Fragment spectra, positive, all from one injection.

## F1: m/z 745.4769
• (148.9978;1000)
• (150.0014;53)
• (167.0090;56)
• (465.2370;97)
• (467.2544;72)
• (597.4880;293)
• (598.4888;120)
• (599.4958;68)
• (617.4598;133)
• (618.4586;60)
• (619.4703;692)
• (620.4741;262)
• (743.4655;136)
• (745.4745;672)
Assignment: Not annotated. RT 662 s.

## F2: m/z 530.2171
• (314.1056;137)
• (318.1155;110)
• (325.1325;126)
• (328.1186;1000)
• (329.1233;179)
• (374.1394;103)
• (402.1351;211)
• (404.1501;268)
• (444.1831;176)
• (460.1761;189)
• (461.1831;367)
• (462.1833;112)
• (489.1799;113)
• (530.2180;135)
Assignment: Unknown. RT 373 s.

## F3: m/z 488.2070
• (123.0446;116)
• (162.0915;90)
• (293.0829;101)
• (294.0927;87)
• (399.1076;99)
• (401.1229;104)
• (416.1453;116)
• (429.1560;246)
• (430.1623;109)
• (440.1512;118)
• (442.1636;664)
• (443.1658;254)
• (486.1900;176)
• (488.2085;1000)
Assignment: Unassigned. RT 329 s.

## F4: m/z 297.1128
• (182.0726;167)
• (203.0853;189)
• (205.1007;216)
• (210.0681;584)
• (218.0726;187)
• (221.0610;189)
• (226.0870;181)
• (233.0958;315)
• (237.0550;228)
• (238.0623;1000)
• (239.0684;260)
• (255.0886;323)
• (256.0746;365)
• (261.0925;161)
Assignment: Ion C18H17O4+, likely [M+H]+ of C18H16O4; structure open. Estimated probability 0.98. RT 335 s.
Peak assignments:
261.0925: C18H13O2+
256.0746: C15H12O4+•
238.0623: C15H10O3+•
237.0550: C15H9O3+
221.0610: C15H9O2+
218.0726: C16H10O+•
210.0681: C14H10O2+•
203.0853: C16H11+
182.0726: C13H10O+•
Possible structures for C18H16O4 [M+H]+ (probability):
C=CCc1ccc(O)c(-c2cc(C=CC(=O)O)ccc2O)c1 0.28
6-ethenyl-2-prop-2-enyl-6H-benzo[c]chromene-4,8,9-triol, C=CCc1cc(O)c2c(c1)-c1cc(O)c(O)cc1C(C=C)O2 0.06
not listed 0.66

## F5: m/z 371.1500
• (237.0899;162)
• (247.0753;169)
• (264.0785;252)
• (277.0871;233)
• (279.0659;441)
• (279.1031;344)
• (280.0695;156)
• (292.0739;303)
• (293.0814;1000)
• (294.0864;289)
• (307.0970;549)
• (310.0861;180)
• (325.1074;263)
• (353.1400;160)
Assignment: Ion C21H23O6+, likely [M+H]+ of C21H22O6; structure open. Estimated probability 0.94. RT 284 s.
Peak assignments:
353.1400: C21H21O5+
325.1074: C19H17O5+
307.0970: C19H15O4+
293.0814: C18H13O4+
292.0739: C18H12O4+•
279.1031: C18H15O3+
277.0871: C18H13O3+
264.0785: C17H12O3+•

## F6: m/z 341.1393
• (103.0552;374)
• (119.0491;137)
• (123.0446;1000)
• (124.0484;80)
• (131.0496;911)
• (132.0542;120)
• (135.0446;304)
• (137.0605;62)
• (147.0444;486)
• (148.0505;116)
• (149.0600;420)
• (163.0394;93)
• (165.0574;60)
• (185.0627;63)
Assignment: Level 3: related to the [M+H]+ ion of hirsutanone, O=C(C=CCCc1ccc(O)c(O)c1)CCc1ccc(O)c(O)c1, with +C (+12.0000 Da). So [M+H]+ of C20H20O5. Treat the relationship as a lead only. RT 374 s.
Peak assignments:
149.0600: C9H9O2+
147.0444: C9H7O2+
135.0446: C8H7O2+
131.0496: C9H7O+
123.0446: C7H7O2+
119.0491: C8H7O+
103.0552: C8H7+

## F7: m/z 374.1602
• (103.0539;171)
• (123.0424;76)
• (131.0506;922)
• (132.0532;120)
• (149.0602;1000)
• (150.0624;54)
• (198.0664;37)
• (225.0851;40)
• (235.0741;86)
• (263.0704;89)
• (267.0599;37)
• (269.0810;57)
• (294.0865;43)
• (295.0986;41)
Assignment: Not annotated. RT 307 s.

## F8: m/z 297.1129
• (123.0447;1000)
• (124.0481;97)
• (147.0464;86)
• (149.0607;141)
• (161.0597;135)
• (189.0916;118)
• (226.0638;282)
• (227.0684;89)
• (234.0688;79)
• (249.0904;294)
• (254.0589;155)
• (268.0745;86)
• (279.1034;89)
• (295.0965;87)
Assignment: Composition C18H17O4+; not identified further. Estimated probability 0.97. RT 324 s.
Peak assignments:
279.1034: C18H15O3+
254.0589: C15H10O4+•
226.0638: C14H10O3+•
189.0916: C12H13O2+
161.0597: C10H9O2+
149.0607: C9H9O2+
123.0447: C7H7O2+

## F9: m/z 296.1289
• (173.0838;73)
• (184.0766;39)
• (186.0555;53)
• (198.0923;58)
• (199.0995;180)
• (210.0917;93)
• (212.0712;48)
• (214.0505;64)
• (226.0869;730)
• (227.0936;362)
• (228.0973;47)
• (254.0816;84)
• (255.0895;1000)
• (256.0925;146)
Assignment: Ion C18H18NO3+, likely [M+H]+ of C18H17NO3; structure open. Estimated probability 0.96. RT 342 s.
Peak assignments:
255.0895: C15H13NO3+•
254.0816: C15H12NO3+
226.0869: C14H12NO2+
214.0505: C12H8NO3+
212.0712: C13H10NO2+
210.0917: C14H12NO+
199.0995: C13H13NO+•
198.0923: C13H12NO+
186.0555: C11H8NO2+

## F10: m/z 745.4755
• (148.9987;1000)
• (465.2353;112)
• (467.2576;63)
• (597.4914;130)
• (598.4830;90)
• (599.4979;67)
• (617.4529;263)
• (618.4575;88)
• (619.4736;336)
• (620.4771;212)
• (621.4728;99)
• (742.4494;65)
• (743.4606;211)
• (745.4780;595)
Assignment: Ion C41H71NaO8P+, likely [M+Na]+ of C41H71O8P; structure open. Estimated probability 0.91. RT 646 s.
Peak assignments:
745.4780: C41H71NaO8P+ precursor
620.4771: C39H65NaO4+•
597.4914: C39H65O4+
467.2576: C25H40O6P+
148.9987: C2H7NaO4P+
Possible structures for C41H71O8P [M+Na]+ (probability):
CCC=CCC=CCC=CCCCCCCCC(=O)OC(COC(=O)CCCCCCCC=CCC=CCCCCC)COP(=O)(O)OCC 0.30
not listed 0.70

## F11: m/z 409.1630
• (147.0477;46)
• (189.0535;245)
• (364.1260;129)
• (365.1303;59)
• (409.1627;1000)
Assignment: Composition C22H26NaO6+; not identified further. Estimated probability 0.91. RT 330 s.
Peak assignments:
409.1627: C22H26NaO6+ precursor
189.0535: C9H10NaO3+

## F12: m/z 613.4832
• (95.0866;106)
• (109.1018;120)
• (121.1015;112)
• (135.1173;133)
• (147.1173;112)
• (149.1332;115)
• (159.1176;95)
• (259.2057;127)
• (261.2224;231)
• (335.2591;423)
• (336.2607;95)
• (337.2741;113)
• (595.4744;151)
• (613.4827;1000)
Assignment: Composition C39H65O5+; not identified further. Estimated probability 1.00. RT 575 s.
Peak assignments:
613.4827: C39H65O5+ precursor
595.4744: C39H63O4+
337.2741: C21H37O3+
335.2591: C21H35O3+
261.2224: C18H29O+
259.2057: C18H27O+
159.1176: C12H15+
149.1332: C11H17+
147.1173: C11H15+
135.1173: C10H15+
121.1015: C9H13+
109.1018: C8H13+
95.0866: C7H11+

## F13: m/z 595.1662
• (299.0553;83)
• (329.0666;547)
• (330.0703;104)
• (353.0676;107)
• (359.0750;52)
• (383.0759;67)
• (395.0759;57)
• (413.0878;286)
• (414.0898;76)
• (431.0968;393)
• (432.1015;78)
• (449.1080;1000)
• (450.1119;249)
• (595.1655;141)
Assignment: Composition C27H31O15+; not identified further. Estimated probability 1.00. RT 213 s.
Peak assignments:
595.1655: C27H31O15+ precursor
449.1080: C21H21O11+
413.0878: C21H17O9+
383.0759: C20H15O8+
353.0676: C19H13O7+
329.0666: C17H13O7+
299.0553: C16H11O6+

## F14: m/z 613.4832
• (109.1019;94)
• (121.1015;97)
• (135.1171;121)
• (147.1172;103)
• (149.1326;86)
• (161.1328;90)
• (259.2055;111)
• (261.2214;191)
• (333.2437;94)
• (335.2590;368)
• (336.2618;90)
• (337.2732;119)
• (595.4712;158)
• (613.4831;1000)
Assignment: Ion C39H65O5+, likely [M+H]+ of C39H64O5; structure open. Estimated probability 0.95. RT 608 s.
Peak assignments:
613.4831: C39H65O5+ precursor
335.2590: C21H35O3+
333.2437: C21H33O3+
261.2214: C18H29O+
259.2055: C18H27O+
161.1328: C12H17+
149.1326: C11H17+
147.1172: C11H15+
135.1171: C10H15+
121.1015: C9H13+
109.1019: C8H13+

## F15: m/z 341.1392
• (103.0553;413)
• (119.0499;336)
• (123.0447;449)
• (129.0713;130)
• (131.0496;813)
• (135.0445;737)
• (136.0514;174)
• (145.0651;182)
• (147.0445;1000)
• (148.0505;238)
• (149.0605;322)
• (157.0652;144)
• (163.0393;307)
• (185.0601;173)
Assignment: Composition C20H21O5+; not identified further. Estimated probability 1.00. RT 378 s.
Peak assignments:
185.0601: C12H9O2+
163.0393: C9H7O3+
157.0652: C11H9O+
149.0605: C9H9O2+
147.0445: C9H7O2+
145.0651: C10H9O+
136.0514: C8H8O2+•
135.0445: C8H7O2+
131.0496: C9H7O+
129.0713: C10H9+
123.0447: C7H7O2+
119.0499: C8H7O+
103.0553: C8H7+

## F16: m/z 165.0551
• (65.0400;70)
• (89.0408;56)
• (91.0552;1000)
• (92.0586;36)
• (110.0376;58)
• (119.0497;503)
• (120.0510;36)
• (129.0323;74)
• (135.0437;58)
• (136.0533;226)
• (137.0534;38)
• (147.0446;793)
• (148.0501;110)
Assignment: Composition C9H9O3+; not identified further. Estimated probability 1.00. RT 172 s.
Peak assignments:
147.0446: C9H7O2+
136.0533: C8H8O2+•
135.0437: C8H7O2+
119.0497: C8H7O+
91.0552: C7H7+

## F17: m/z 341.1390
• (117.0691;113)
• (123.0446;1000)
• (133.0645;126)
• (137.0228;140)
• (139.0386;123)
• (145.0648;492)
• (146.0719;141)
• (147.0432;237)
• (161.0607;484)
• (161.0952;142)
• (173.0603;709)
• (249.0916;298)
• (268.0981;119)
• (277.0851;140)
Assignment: Composition C20H21O5+; not identified further. Estimated probability 0.99. RT 328 s.
Peak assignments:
249.0916: C17H13O2+
173.0603: C11H9O2+
161.0607: C10H9O2+
145.0648: C10H9O+
139.0386: C7H7O3+
133.0645: C9H9O+
123.0446: C7H7O2+

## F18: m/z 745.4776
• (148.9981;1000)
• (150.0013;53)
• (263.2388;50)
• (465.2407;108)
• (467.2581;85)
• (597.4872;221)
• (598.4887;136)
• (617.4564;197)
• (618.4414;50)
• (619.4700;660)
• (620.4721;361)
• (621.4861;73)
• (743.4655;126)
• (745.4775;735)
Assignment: Ion C41H71NaO8P+, likely [M+Na]+ of C41H71O8P; structure open. Class: Glycerophospholipids. Estimated probability 0.94. RT 665 s.
Peak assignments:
745.4775: C41H71NaO8P+ precursor
621.4861: C39H66NaO4+
597.4872: C37H66NaO4+
467.2581: C25H40O6P+
263.2388: C18H31O+
148.9981: C2H7NaO4P+
Possible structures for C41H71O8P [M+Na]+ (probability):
CCC=CCC=CCC=CCCCCCCCC(=O)OC(COC(=O)CCCCCCCC=CCC=CCCCCC)COP(=O)(O)OCC 0.30
not listed 0.70

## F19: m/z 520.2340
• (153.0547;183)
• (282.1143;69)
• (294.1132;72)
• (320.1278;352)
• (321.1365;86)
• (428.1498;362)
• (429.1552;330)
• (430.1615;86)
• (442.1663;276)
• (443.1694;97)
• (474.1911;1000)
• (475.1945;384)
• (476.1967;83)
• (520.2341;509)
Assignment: Ion C30H34NO7+, likely [M+H]+ of C30H33NO7; structure open. Estimated probability 0.93. RT 278 s.
Peak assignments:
520.2341: C30H34NO7+ precursor
474.1911: C28H28NO6+
442.1663: C27H24NO5+
320.1278: C17H20O6+•
294.1132: C18H16NO3+
282.1143: C17H16NO3+
153.0547: C8H9O3+
Possible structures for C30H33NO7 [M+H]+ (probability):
CCOC1c2c(cc3c4c2CCc2c(OC)cc(O)c(c2-4)CN3C)OCC1c1cc(OC)c(O)c(OC)c1 (in silico) 0.11
CCOCC1c2c(cc3c4c2CCc2c(OC)cc(O)c(c2-4)CN3)OCC1c1cc(OC)c(O)c(OC)c1 (in silico) 0.04
not listed 0.85

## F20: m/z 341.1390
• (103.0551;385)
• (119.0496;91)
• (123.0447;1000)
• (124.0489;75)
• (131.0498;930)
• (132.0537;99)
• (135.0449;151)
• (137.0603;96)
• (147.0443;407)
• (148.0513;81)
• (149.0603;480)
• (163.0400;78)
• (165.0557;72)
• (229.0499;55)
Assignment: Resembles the [M+H]+ spectrum of hirsutanone (O=C(C=CCCc1ccc(O)c(O)c1)CCc1ccc(O)c(O)c1, m/z 329.1384); the precursor differs by +C. Ion C20H21O5+, neutral C20H20O5. The formula is firmer than the structure. RT 383 s.
Peak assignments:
149.0603: C9H9O2+
147.0443: C9H7O2+
135.0449: C8H7O2+
131.0498: C9H7O+
123.0447: C7H7O2+
119.0496: C8H7O+
103.0551: C8H7+

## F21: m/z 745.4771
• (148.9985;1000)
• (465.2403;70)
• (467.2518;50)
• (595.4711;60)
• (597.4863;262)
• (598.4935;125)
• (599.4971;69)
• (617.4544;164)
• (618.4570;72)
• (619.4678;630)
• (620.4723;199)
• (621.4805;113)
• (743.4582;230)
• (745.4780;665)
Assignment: Ion C41H71NaO8P+, likely [M+Na]+ of C41H71O8P; structure open. Estimated probability 0.94. RT 651 s.
Peak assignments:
745.4780: C41H71NaO8P+ precursor
598.4935: C37H67NaO4+•
597.4863: C37H66NaO4+
148.9985: C2H7NaO4P+
Possible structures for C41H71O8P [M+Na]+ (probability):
CCC=CCC=CCC=CCCCCCCCC(=O)OC(COC(=O)CCCCCCCC=CCC=CCCCCC)COP(=O)(O)OCC 0.30
not listed 0.70

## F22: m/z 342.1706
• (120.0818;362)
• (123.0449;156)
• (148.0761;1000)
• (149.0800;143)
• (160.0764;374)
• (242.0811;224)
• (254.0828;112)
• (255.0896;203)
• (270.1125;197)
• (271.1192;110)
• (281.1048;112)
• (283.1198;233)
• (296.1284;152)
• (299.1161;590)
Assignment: Composition C20H24NO4+; not identified further. Estimated probability 0.99. RT 369 s.
Peak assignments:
299.1161: C17H17NO4+•
296.1284: C18H18NO3+
281.1048: C17H15NO3+•
270.1125: C16H16NO3+
255.0896: C15H13NO3+•
254.0828: C15H12NO3+
242.0811: C14H12NO3+
160.0764: C10H10NO+
148.0761: C9H10NO+
123.0449: C7H7O2+
120.0818: C8H10N+

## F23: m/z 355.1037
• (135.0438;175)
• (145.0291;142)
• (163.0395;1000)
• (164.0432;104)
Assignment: Level 2: Chlorogenic Acid | C16H18O9 | [M+H]+ | O=C(C=Cc1ccc(O)c(O)c1)OC1CC(O)(C(=O)O)CC(O)C1O The spectrum does not separate it from Cryptochlorogenic acid (O=C(C=Cc1ccc(O)c(O)c1)OC1C(O)CC(O)(C(=O)O)CC1O). RT 127 s.
Peak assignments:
163.0395: C9H7O3+
145.0291: C9H5O2+
135.0438: C8H7O2+

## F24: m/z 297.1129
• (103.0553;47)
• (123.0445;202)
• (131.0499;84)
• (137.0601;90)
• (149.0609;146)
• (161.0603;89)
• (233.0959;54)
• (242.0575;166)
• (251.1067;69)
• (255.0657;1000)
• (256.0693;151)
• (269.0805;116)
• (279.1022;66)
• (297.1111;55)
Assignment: Composition C18H17O4+; not identified further. Estimated probability 0.99. RT 265 s.
Peak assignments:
297.1111: C18H17O4+ precursor
279.1022: C18H15O3+
255.0657: C15H11O4+
251.1067: C17H15O2+
242.0575: C14H10O4+•
161.0603: C10H9O2+
149.0609: C9H9O2+
137.0601: C8H9O2+
131.0499: C9H7O+
123.0445: C7H7O2+
103.0553: C8H7+

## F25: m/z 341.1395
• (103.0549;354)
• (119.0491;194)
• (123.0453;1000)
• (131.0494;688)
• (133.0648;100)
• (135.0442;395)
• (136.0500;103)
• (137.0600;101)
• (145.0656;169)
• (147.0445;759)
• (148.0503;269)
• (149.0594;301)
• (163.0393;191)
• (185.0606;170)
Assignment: Composition C20H21O5+; not identified further. Estimated probability 1.00. RT 384 s.
Peak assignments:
185.0606: C12H9O2+
163.0393: C9H7O3+
149.0594: C9H9O2+
147.0445: C9H7O2+
145.0656: C10H9O+
137.0600: C8H9O2+
135.0442: C8H7O2+
133.0648: C9H9O+
131.0494: C9H7O+
123.0453: C7H7O2+
119.0491: C8H7O+
103.0549: C8H7+

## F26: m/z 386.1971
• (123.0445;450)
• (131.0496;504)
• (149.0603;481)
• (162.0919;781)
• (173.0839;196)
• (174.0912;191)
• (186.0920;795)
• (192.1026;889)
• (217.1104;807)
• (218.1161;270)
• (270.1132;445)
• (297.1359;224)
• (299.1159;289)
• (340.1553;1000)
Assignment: Composition C22H28NO5+; not identified further. Estimated probability 0.97. RT 347 s.
Peak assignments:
340.1553: C20H22NO4+
299.1159: C17H17NO4+•
297.1359: C18H19NO3+•
270.1132: C16H16NO3+
217.1104: C13H15NO2+•
192.1026: C11H14NO2+
186.0920: C12H12NO+
174.0912: C11H12NO+
173.0839: C11H11NO+•
162.0919: C10H12NO+
149.0603: C9H9O2+
131.0496: C9H7O+
123.0445: C7H7O2+

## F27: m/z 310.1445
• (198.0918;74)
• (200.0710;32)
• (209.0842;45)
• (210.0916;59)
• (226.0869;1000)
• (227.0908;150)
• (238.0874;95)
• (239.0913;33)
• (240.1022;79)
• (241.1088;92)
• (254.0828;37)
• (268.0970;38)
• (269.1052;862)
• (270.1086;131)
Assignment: Composition C19H20NO3+; not identified further. Estimated probability 1.00. RT 394 s.
Peak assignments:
269.1052: C16H15NO3+•
240.1022: C15H14NO2+
238.0874: C15H12NO2+
226.0869: C14H12NO2+
210.0916: C14H12NO+
198.0918: C13H12NO+

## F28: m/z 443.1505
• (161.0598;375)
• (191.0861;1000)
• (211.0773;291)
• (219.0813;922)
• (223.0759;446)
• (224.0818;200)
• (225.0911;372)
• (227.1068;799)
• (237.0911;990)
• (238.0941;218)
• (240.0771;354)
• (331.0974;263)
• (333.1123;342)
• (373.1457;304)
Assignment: Ion C27H23O6+, likely [M+H]+ of C27H22O6; structure open. Estimated probability 0.92. RT 419 s.
Peak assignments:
373.1457: C24H21O4+
333.1123: C21H17O4+
331.0974: C21H15O4+
237.0911: C16H13O2+
227.1068: C15H15O2+
225.0911: C15H13O2+
223.0759: C15H11O2+
219.0813: C16H11O+
191.0861: C15H11+
161.0598: C10H9O2+

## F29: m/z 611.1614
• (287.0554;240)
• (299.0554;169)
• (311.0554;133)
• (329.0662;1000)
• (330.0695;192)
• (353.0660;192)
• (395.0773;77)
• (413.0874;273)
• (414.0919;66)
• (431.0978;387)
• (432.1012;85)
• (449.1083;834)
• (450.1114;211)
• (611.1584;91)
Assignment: Composition C27H31O16+; not identified further. Estimated probability 1.00. RT 212 s.
Peak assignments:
611.1584: C27H31O16+ precursor
449.1083: C21H21O11+
431.0978: C21H19O10+
413.0874: C21H17O9+
353.0660: C19H13O7+
329.0662: C17H13O7+
311.0554: C17H11O6+
299.0554: C16H11O6+
287.0554: C15H11O6+

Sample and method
Source given for the study: food metagenome
Acquired on: maXis
Preparation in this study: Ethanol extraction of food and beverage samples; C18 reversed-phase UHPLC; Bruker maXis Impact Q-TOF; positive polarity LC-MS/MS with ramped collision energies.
Sample: extract: ethanol; material: food and beverage; method: C18 RP-UHPLC, Bruker maXis Impact Q-TOF, positive mode LC-MS/MS
Study: Global Foodomics dataset 3500
Keywords: food
